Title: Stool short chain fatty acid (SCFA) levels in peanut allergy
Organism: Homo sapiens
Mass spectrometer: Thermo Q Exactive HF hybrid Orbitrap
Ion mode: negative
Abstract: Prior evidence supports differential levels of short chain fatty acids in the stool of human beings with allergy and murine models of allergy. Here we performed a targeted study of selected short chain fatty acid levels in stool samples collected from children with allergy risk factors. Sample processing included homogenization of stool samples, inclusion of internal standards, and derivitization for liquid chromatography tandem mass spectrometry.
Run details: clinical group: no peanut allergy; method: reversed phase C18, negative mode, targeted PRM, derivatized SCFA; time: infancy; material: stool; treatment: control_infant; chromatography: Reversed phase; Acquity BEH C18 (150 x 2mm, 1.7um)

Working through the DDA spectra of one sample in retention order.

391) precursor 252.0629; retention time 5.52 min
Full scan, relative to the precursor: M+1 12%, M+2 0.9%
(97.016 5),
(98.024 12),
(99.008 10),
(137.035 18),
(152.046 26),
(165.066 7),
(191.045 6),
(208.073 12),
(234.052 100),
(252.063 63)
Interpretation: Ion C10H10N3O5-, likely [M-H]- of C10H11N3O5; structure open. Likely class: Benzene and substituted derivatives.
Assigned peaks: 98.024: C4H4NO2- | 99.008: C4H3O3- | 152.046: C6H6N3O2- | 165.066: C8H9N2O2- (loss of C2HNO3) | 191.045: C9H7N2O3- (loss of CH3NO2) | 208.073: C9H10N3O3- (loss of CO2) | 234.052: C10H8N3O4- (loss of H2O) | 252.063: C10H10N3O5- (precursor)
Possible structures for C10H11N3O5 [M-H]- (probability): 20% 4-[2-(4-nitrophenyl)hydrazinyl]-4-oxobutanoic acid, O=C(O)CCC(=O)NNc1ccc([N+](=O)[O-])cc1 (in silico) | 3% O=C(O)CCC(=O)NNc1cccc([N+](=O)[O-])c1 (in silico) | 77% something else

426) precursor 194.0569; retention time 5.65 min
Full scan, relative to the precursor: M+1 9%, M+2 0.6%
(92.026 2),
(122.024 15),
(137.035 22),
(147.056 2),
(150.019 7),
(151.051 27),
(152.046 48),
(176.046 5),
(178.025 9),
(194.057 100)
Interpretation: Ion formula C8H8N3O3-; adduct and structure open. Possibly formed in the source.
Assigned peaks: 92.026: C4H2N3- | 122.024: C6H4NO2- (loss of C2H4N2O) | 150.019: C7H4NO3- (loss of CH4N2) | 151.051: C7H7N2O2- (loss of HNCO) | 152.046: C6H6N3O2- (loss of C2H2O) | 176.046: C8H6N3O2- (loss of H2O) | 178.025: C7H4N3O3- (loss of CH4) | 194.057: C8H8N3O3- (precursor)

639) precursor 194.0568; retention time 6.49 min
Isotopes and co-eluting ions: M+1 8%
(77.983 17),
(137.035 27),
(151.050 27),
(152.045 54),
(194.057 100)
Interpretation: Ion C8H8N3O3-, likely [M-H]- of C8H9N3O3; structure open.
Assigned peaks: 151.050: C7H7N2O2- (loss of HNCO) | 152.045: C6H6N3O2- (loss of C2H2O) | 194.057: C8H8N3O3- (precursor)
Possible structures for C8H9N3O3 [M-H]- (probability): 11% N'-acetyl-1-oxidopyridin-1-ium-3-carbohydrazide, CC(=O)NNC(=O)c1ccc[n+]([O-])c1 | 8% 8-amino-1,4-dihydroxyquinoxalin-5-ol, Nc1ccc(O)c2c1N(O)C=CN2O | 7% CC(=O)NNC(=O)c1cc[n+]([O-])cc1 (in silico) | 5% N'-(4-nitrophenyl)acetohydrazide, CC(=O)NNc1ccc([N+](=O)[O-])cc1 | 69% something else

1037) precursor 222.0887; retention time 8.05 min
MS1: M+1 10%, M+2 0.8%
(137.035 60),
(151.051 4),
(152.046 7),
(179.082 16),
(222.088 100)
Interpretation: Ion C10H12N3O3-, likely [M-H]- of C10H13N3O3; structure open. Likely class: Benzene and substituted derivatives.
Assigned peaks: 151.051: C7H7N2O2- (loss of C3H5NO) | 152.046: C6H6N3O2- (loss of C4H6O) | 179.082: C9H11N2O2- (loss of HNCO) | 222.088: C10H12N3O3- (precursor)
Possible structures for C10H13N3O3 [M-H]- (probability): 11% N'-(4-nitrophenyl)butanehydrazide, CCCC(=O)NNc1ccc([N+](=O)[O-])cc1 | 5% 2-methyl-N'-(3-nitrophenyl)propanehydrazide, CC(C)C(=O)NNc1cccc([N+](=O)[O-])c1 | 3% CC(C)C(=O)NNc1ccc([N+](=O)[O-])cc1 (in silico) | 81% something else

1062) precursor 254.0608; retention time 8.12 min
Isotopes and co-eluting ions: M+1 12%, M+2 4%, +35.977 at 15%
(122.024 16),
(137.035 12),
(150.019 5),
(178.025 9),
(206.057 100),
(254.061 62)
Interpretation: Ion C10H12N3O3S-, likely [M-H]- of C10H13N3O3S; structure open.
Assigned peaks: 122.024: C6H4NO2- | 150.019: C7H4NO3- | 178.025: C7H4N3O3- (loss of C3H8S) | 206.057: C9H8N3O3- (loss of CH4S) | 254.061: C10H12N3O3S- (precursor)
Possible structures for C10H13N3O3S [M-H]- (probability): 22% CSCCC(=O)NNc1ccc([N+](=O)[O-])cc1 (in silico) | 78% something else

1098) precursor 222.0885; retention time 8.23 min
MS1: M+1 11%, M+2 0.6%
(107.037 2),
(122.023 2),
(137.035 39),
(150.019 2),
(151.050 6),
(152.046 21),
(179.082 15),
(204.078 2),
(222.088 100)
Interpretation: Ion C10H12N3O3-, likely [M-H]- of C10H13N3O3; structure open.
Assigned peaks: 150.019: C7H4NO3- (loss of C3H8N2) | 151.050: C7H7N2O2- (loss of C3H5NO) | 152.046: C6H6N3O2- (loss of C4H6O) | 179.082: C9H11N2O2- (loss of HNCO) | 204.078: C10H10N3O2- (loss of H2O) | 222.088: C10H12N3O3- (precursor)
Possible structures for C10H13N3O3 [M-H]- (probability): 11% N'-(4-nitrophenyl)butanehydrazide, CCCC(=O)NNc1ccc([N+](=O)[O-])cc1 | 5% 2-methyl-N'-(3-nitrophenyl)propanehydrazide, CC(C)C(=O)NNc1cccc([N+](=O)[O-])c1 | 3% CC(C)C(=O)NNc1ccc([N+](=O)[O-])cc1 (in silico) | 81% something else
